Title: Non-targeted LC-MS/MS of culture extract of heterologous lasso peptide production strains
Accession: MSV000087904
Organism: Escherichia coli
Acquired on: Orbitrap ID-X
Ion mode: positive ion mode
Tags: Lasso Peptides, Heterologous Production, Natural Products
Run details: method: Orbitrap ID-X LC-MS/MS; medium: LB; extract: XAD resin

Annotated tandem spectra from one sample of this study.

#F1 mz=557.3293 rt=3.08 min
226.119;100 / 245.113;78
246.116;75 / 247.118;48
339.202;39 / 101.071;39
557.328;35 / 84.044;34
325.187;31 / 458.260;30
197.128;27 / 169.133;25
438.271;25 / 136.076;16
C25H45N6O8+; most likely C25H44N6O8 as [M+H]+. No structure assigned.
Peak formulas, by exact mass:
- m/z 557.328 C25H45N6O8+ precursor
- m/z 458.260 C20H36N5O7+ (C5H9NO lost)
- m/z 438.271 C21H36N5O5+
- m/z 245.113 C10H17N2O5+
- m/z 226.119 C10H16N3O3+
- m/z 197.128 C10H17N2O2+
- m/z 169.133 C9H17N2O+
- m/z 136.076 C8H10NO+
- m/z 101.071 C4H9N2O+
- m/z 84.044 C4H6NO+

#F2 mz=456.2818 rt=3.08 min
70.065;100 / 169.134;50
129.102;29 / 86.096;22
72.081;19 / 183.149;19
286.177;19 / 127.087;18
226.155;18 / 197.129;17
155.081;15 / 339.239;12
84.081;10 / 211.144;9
C21H38N5O6+; most likely C21H37N5O6 as [M+H]+. No structure assigned.
Peak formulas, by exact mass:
- m/z 339.239 C17H31N4O3+
- m/z 286.177 C13H24N3O4+
- m/z 226.155 C11H20N3O2+
- m/z 211.144 C11H19N2O2+
- m/z 197.129 C10H17N2O2+
- m/z 183.149 C10H19N2O+
- m/z 169.134 C9H17N2O+
- m/z 155.081 C7H11N2O2+
- m/z 129.102 C6H13N2O+
- m/z 127.087 C6H11N2O+
- m/z 86.096 C5H12N+
- m/z 84.081 C5H10N+
- m/z 72.081 C4H10N+
- m/z 70.065 C4H8N+

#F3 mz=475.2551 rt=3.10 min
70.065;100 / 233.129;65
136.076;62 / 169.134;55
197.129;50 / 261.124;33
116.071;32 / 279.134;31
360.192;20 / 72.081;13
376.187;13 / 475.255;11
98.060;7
C24H35N4O6+; most likely C24H34N4O6 as [M+H]+. No structure assigned. Class: Polypeptides.
Peak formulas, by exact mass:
- m/z 475.255 C24H35N4O6+ precursor
- m/z 376.187 C19H26N3O5+ (C5H9NO lost)
- m/z 360.192 C19H26N3O4+
- m/z 279.134 C14H19N2O4+
- m/z 261.124 C14H17N2O3+
- m/z 233.129 C13H17N2O2+
- m/z 197.129 C10H17N2O2+
- m/z 169.134 C9H17N2O+
- m/z 136.076 C8H10NO+
- m/z 116.071 C5H10NO2+
- m/z 98.060 C5H8NO+
- m/z 72.081 C4H10N+
- m/z 70.065 C4H8N+
Candidates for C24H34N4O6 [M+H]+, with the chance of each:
- CC(C)C(N)C(=O)N1CCCC1C(=O)NC(Cc1ccc(O)cc1)C(=O)N1CCCC1C(=O)O (in silico): 0.23
- other: 0.77

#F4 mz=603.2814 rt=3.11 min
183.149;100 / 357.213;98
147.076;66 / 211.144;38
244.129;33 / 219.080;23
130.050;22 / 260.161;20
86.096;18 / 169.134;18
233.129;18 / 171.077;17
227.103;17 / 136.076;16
C25H43N6O9S+; most likely C25H42N6O9S as [M+H]+. No structure assigned. Class: Polypeptides.
Peak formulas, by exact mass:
- m/z 260.161 C11H22N3O4+
- m/z 244.129 C10H18N3O4+
- m/z 233.129 C13H17N2O2+
- m/z 227.103 C10H15N2O4+
- m/z 211.144 C11H19N2O2+
- m/z 183.149 C10H19N2O+
- m/z 171.077 C7H11N2O3+
- m/z 169.134 C9H17N2O+
- m/z 147.076 C5H11N2O3+
- m/z 136.076 C8H10NO+
- m/z 130.050 C5H8NO3+
- m/z 86.096 C5H12N+
Candidates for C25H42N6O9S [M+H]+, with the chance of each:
- CSCCC(NC(=O)C(N)CC(=O)O)C(=O)N1CCCC1C(=O)NC(CC(C)C)C(=O)NC(CCC(N)=O)C(=O)O (in silico): 0.07
- CCC(C)C(NC(=O)C1CCCN1C(=O)C(CCSC)NC(=O)C(N)CC(=O)O)C(=O)NC(CCC(N)=O)C(=O)O (in silico): 0.04
- other: 0.89

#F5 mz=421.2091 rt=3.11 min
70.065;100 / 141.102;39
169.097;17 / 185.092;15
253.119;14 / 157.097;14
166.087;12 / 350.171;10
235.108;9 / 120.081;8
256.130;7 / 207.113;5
C20H29N4O6+; most likely C20H28N4O6 as [M+H]+. No structure assigned. Class: Polypeptides.
Peak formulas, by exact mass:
- m/z 350.171 C17H24N3O5+ (C3H5NO lost)
- m/z 256.130 C11H18N3O4+
- m/z 253.119 C12H17N2O4+
- m/z 235.108 C12H15N2O3+
- m/z 207.113 C11H15N2O2+
- m/z 185.092 C8H13N2O3+
- m/z 169.097 C8H13N2O2+
- m/z 166.087 C9H12NO2+
- m/z 157.097 C7H13N2O2+
- m/z 141.102 C7H13N2O+
- m/z 120.081 C8H10N+
- m/z 70.065 C4H8N+
Candidates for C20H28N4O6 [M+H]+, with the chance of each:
- CC(N)C(=O)N1CCCC1C(=O)NC(CO)C(=O)NC(Cc1ccccc1)C(=O)O (in silico): 0.22
- other: 0.78

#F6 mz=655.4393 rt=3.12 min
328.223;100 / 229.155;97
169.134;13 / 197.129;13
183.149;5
Composition C32H59N6O8+; not identified further.
Peak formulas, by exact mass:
- m/z 328.223 C16H30N3O4+
- m/z 229.155 C11H21N2O3+
- m/z 197.129 C10H17N2O2+
- m/z 183.149 C10H19N2O+
- m/z 169.134 C9H17N2O+

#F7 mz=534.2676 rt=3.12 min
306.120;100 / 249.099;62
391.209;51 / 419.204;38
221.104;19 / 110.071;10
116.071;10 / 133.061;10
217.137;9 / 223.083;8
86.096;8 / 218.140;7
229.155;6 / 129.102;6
C24H36N7O7+; most likely C24H35N7O7 as [M+H]+. No structure assigned. Class: Polypeptides.
Peak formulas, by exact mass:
- m/z 419.204 C19H27N6O5+
- m/z 391.209 C18H27N6O4+
- m/z 306.120 C13H16N5O4+
- m/z 249.099 C11H13N4O3+
- m/z 229.155 C11H21N2O3+
- m/z 223.083 C9H11N4O3+
- m/z 221.104 C10H13N4O2+
- m/z 218.140 C11H16N5+
- m/z 133.061 C4H9N2O3+
- m/z 129.102 C6H13N2O+
- m/z 116.071 C5H10NO2+
- m/z 110.071 C5H8N3+
- m/z 86.096 C5H12N+
Candidates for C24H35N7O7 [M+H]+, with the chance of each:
- CCC(C)C(NC(=O)CNC(=O)C(Cc1cnc[nH]1)NC(=O)C1CCC(=O)N1)C(=O)N1CCCC1C(=O)O (in silico): 0.07
- CC(C)CC(NC(=O)CNC(=O)C(Cc1cnc[nH]1)NC(=O)C1CCC(=O)N1)C(=O)N1CCCC1C(=O)O (in silico): 0.03
- other: 0.90

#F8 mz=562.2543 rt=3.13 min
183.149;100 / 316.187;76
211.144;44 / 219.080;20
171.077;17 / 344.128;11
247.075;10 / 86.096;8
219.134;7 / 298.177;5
C23H40N5O9S+; most likely C23H39N5O9S as [M+H]+. No structure assigned. Class: Polypeptides.
Peak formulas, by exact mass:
- m/z 344.128 C14H22N3O5S+
- m/z 316.187 C14H26N3O5+
- m/z 298.177 C14H24N3O4+
- m/z 219.134 C9H19N2O4+
- m/z 211.144 C11H19N2O2+
- m/z 183.149 C10H19N2O+
- m/z 171.077 C7H11N2O3+
- m/z 86.096 C5H12N+
Candidates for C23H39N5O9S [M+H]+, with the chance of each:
- CCC(C)C(NC(=O)C1CCCN1C(=O)C(CCSC)NC(=O)C(N)CC(=O)O)C(=O)NC(CO)C(=O)O (in silico): 0.11
- CSCCC(NC(=O)C(N)CC(=O)O)C(=O)N1CCCC1C(=O)NC(CC(C)C)C(=O)NC(CO)C(=O)O (in silico): 0.06
- other: 0.83
